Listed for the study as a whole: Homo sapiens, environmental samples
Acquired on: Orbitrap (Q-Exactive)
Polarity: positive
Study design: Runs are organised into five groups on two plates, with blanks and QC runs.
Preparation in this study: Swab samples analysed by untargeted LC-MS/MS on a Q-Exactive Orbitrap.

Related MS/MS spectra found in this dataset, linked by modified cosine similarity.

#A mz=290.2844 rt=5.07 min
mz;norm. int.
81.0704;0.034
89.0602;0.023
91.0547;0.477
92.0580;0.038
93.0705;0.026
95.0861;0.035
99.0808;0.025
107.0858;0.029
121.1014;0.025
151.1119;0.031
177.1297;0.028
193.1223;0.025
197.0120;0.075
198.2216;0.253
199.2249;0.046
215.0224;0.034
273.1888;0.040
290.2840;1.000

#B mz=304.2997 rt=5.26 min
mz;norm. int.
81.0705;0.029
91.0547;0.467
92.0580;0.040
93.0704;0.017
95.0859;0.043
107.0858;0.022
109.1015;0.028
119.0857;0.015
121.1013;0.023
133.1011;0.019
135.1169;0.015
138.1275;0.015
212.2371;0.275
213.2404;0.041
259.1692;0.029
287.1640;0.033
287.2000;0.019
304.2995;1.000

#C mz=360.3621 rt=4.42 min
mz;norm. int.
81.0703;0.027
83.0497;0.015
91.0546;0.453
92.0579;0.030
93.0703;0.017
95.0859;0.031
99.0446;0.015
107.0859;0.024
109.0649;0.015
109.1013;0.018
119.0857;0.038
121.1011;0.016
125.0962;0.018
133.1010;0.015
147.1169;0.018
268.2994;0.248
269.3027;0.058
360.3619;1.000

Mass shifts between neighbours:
C = B +C4H8 (56.0625)
B = A +CH2 (14.0153)

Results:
B: Assigned ions: 212.2371 C14H30N+, 95.0859 C7H11+, 91.0547 C7H7+. Benzododecinium, CCCCCCCCCCCC[N+](C)(C)Cc1ccccc1 or a close isomer (C21H38N, [M]+). (p = 0.90)
C: Assigned ions: 268.2994 C18H38N+, 119.0857 C9H11+, 107.0859 C8H11+, 95.0859 C7H11+, 91.0546 C7H7+, 81.0703 C6H9+. Cetalkonium, CCCCCCCCCCCCCCCC[N+](C)(C)Cc1ccccc1 or a close isomer (C25H46N, [M]+). Class: Benzene and substituted derivatives. (p = 0.90)
A: Composition C20H36N+; not identified further. Class: Benzene and substituted derivatives.
